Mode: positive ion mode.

{"spectrumId": "F1", "selectedIonMz": 435.3298, "chargeState": "1+", "ce": 32, "MZ": [102.0940,105.0676,107.0839,113.1048,119.0478,119.0828,121.0635,123.0798,197.1277,209.1258,209.1639,210.1114,218.1244,219.1159,246.1415,275.1721,292.1985,293.1840,302.1829,358.2449,376.2565,377.2598,390.2726], "h": [4,3,3,2,4,2,3,2,4,11,3,2,3,2,2,12,19,14,30,5,100,3,3], "ion": ["","","","","","","","","C10H17N2O2+","","","","","","","","","C16H25N2O3+","","C21H32N3O2+ (C3H11NO lost)","C21H34N3O3+ (C3H9N lost)","",""]}
Assignment: The ion is C24H43N4O3+. This ion alone may not settle the call. RT 372 s.

{"spectrumId": "F2", "selectedIonMz": 271.2040, "chargeState": "1+", "ce": 19, "MZ": [105.0686,107.0853,109.0637,109.1002,119.0862,121.1014,123.0787,131.0858,133.1004,135.1165,137.0952,143.0839,145.1000,147.1141,149.0925,157.0986,159.1157,161.1300,163.1100,171.1178,175.1108,185.1309,186.1409,189.1228,197.1310,203.1390,211.1462,213.1625,215.1401,227.1792,229.0293,239.0506,240.0544,253.1928,254.0744,271.2039], "h": [29,20,32,12,14,19,9,14,19,13,9,13,45,33,21,16,32,30,12,22,14,32,11,15,22,18,13,21,11,14,14,64,9,67,45,100], "ion": ["C8H9+","C8H11+","C7H9O+","C8H13+","","","C8H11O+","","C10H13+","C10H15+","C9H13O+","C11H11+","C11H13+","","","","C12H15+","","C11H15O+","","C12H15O+ (C7H12 lost)","C14H17+ (C5H10O lost)","","","C15H17+ (C4H10O lost)","","C16H19+ (C3H8O lost)","C16H21+ (C3H6O lost)","","","","","","C19H25+ (H2O lost)","","C19H27O+ (precursor)"]}
Assignment: The ion is C19H27O+. RT 366 s.

{"spectrumId": "F3", "selectedIonMz": 393.2838, "chargeState": "1+", "ce": 29, "MZ": [209.1269,219.1113,292.2000,293.1836,302.1848,376.2577,377.2592], "h": [6,2,9,8,17,100,19], "ion": ["C11H17N2O2+","","C16H26N3O2+","C16H25N2O3+","C19H26O3+•","C21H34N3O3+ (NH3 lost)",""]}
Assignment: Ion C21H37N4O3+, likely [M+NH4]+ of C21H33N3O3; structure open. RT 368 s.
Structure candidates for C21H33N3O3 [M+NH4]+, most likely first: CC(C)(C)C(=O)Nc1cc(NC(=O)C(C)(C)C)cc(NC(=O)C(C)(C)C)c1 (55%); N-[3,5-bis(2-methylbutanoylamino)phenyl]-2-methylbutanamide, CCC(C)C(=O)Nc1cc(NC(=O)C(C)CC)cc(NC(=O)C(C)CC)c1 (5%); other (40%)

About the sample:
Organism or sample type: Homo sapiens
Acquired on: Agilent 6550 QTOF
Material: follicular fluid
Method: RPLC positive mode
Sample: fertility status: Control; sample source: Follicular fluid
Title: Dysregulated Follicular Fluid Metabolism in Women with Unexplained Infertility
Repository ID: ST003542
